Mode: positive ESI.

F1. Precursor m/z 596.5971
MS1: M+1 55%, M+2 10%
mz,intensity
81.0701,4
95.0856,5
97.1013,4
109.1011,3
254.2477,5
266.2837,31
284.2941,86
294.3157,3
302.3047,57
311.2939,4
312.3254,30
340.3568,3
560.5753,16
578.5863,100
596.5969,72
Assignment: C38H77NO3, seen as [M+H]+: Cer 38:0;O2. Observed at 12.9 min. CE 25.
Assigned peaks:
  596.5969 = precursor
  578.5863 = C38H76NO2+ (H2O lost)
  560.5753 = C38H74NO+ (2 H2O lost)
  340.3568 = C22H46NO+
  312.3254 = C20H42NO+
  302.3047 = C18H40NO2+
  284.2941 = C18H38NO+
  266.2837 = C18H36N+
  109.1011 = C8H13+
  97.1013 = C7H13+
  95.0856 = C7H11+

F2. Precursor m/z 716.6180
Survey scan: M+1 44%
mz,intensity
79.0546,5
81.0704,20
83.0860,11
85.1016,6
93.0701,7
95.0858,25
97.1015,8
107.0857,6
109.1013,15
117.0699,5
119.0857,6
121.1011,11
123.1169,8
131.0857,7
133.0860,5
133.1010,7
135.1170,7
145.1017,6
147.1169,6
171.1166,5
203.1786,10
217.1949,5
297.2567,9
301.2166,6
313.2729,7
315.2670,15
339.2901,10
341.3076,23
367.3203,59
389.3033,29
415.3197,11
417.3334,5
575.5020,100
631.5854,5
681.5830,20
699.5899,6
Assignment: Ion formula C45H82NO5+; adduct and structure open. Confidence 0.95. Observed at 12.8 min. CE 25.
Assigned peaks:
  681.5830 = C45H77O4+ (H2O + NH3 lost)
  575.5020 = C37H67O4+
  415.3197 = C27H43O3+
  367.3203 = C23H43O3+
  341.3076 = C24H39N+•
  339.2901 = C21H39O3+
  313.2729 = C19H37O3+
  301.2166 = C20H29O2+
  217.1949 = C16H25+
  171.1166 = C13H15+
  147.1169 = C11H15+
  145.1017 = C11H13+
  135.1170 = C10H15+
  133.1010 = C10H13+
  131.0857 = C10H11+
  123.1169 = C9H15+
  121.1011 = C9H13+
  119.0857 = C9H11+
  117.0699 = C9H9+
  109.1013 = C8H13+
  107.0857 = C8H11+
  97.1015 = C7H13+
  95.0858 = C7H11+
  93.0701 = C7H9+
  85.1016 = C6H13+
  83.0860 = C6H11+
  81.0704 = C6H9+
  79.0546 = C6H7+

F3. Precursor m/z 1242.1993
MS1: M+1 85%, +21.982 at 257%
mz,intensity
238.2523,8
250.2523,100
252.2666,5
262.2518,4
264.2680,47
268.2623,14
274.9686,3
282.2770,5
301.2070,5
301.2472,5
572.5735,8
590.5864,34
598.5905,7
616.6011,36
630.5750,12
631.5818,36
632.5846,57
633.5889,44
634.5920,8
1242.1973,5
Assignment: No annotation. Observed at 12.8 min. CE 25.

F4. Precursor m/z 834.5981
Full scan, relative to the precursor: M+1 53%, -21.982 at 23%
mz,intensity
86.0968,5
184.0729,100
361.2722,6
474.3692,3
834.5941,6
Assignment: [M+H]+ of PC 40:6, C48H84NO8P (rule-based lipid annotation). Observed at 12.8 min. CE 25.
Assigned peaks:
  834.5941 = precursor
  184.0729 = C5H15NO4P+
  86.0968 = C5H12N+

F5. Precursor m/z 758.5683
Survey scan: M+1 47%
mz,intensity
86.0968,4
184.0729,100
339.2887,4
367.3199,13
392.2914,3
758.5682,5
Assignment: phosphatidylcholine; PC 34:2; C42H80NO8P; [M+H]+. Observed at 12.8 min. CE 25.
Assigned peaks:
  758.5682 = precursor
  367.3199 = C23H43O3+
  184.0729 = C5H15NO4P+

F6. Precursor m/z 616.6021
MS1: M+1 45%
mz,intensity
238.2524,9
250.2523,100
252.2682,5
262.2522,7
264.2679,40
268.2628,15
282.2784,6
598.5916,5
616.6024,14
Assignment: Ion formula C41H78NO2+; adduct and structure open. Confidence 0.99. Observed at 12.8 min. CE 25.
Assigned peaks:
  616.6024 = precursor
  598.5916 = C41H76NO+ (H2O lost)
  282.2784 = C18H36NO+
  268.2628 = C17H34NO+
  264.2679 = C18H34N+
  262.2522 = C18H32N+
  252.2682 = C17H34N+
  250.2523 = C17H32N+
  238.2524 = C16H32N+

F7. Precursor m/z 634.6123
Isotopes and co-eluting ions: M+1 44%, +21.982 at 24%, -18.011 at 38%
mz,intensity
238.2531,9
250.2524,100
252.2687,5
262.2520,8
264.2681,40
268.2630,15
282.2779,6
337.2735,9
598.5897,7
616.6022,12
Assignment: Cer 41:2;O2, C41H79NO3, [M+H]+; ceramide by its class-specific fragments. Observed at 12.8 min. CE 25.
Assigned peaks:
  616.6022 = C41H78NO2+ (H2O lost)
  337.2735 = C21H37O3+
  268.2630 = C17H34NO+
  264.2681 = C18H34N+
  252.2687 = C17H34N+
  250.2524 = C17H32N+
  238.2531 = C16H32N+

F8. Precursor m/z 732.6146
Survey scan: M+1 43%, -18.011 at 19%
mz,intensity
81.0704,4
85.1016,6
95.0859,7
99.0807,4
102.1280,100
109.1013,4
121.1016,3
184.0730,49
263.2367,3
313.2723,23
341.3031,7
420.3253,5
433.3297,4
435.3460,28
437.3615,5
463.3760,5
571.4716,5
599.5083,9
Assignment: Formula only (level 4): ion C45H82NO6+; adduct uncertain. Observed at 12.9 min. CE 25.
Assigned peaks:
  571.4716 = C37H63O4+
  437.3615 = C27H49O4+
  435.3460 = C27H47O4+
  184.0730 = C9H12O4+•
  102.1280 = C6H16N+
  95.0859 = C7H11+
  85.1016 = C6H13+
  81.0704 = C6H9+

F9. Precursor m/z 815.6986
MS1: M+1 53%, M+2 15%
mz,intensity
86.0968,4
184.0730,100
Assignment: [M+H]+ of SM 42:1;O2, C47H95N2O6P. Confidence 0.92. Observed at 12.9 min. CE 25.
Assigned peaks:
  184.0730 = C5H15NO4P+
  86.0968 = C5H12N+

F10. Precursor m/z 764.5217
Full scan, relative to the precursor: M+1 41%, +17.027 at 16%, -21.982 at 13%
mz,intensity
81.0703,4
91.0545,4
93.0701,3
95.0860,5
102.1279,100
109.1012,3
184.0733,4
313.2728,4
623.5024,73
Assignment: Fragments are those of a phosphatidylethanolamine. Mass fits PE 38:6, C43H74NO8P, as [M+H]+. Only the total of carbons and double bonds is known. Observed at 12.8 min. CE 25.
Assigned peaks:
  102.1279 = C6H16N+
  95.0860 = C7H11+

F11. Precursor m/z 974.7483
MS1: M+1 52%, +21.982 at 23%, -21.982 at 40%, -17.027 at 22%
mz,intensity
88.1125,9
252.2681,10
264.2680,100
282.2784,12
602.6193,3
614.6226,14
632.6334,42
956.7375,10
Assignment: Tentative: Hex2Cer 18:1;O2/24:0 (C54H103NO13, [M+H]+). Observed at 12.8 min. CE 25.
Assigned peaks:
  956.7375 = C54H102NO12+ (H2O lost)
  632.6334 = C42H82NO2+
  614.6226 = C42H80NO+
  282.2784 = C18H36NO+
  264.2680 = C18H34N+
  252.2681 = C17H34N+

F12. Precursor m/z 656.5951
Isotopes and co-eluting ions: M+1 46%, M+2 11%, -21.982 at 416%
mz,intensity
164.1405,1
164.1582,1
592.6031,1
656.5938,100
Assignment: [M+Na]+ of Cer 41:2;O2, C41H79NO3. This ion alone may not settle the call. Confidence 0.92. Observed at 12.8 min. CE 25.
Assigned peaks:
  656.5938 = precursor
  592.6031 = C39H78NO2+ (C2HNaO lost)
  164.1405 = C9H19NNa+

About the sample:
Source: Mus musculus
Mass spectrometer: Thermo Q Exactive Plus Orbitrap
Material: liver
Treatment: 24 h fasting, no NAC
Method: positive mode, reversed phase C18
Genotype: wild type
Sample: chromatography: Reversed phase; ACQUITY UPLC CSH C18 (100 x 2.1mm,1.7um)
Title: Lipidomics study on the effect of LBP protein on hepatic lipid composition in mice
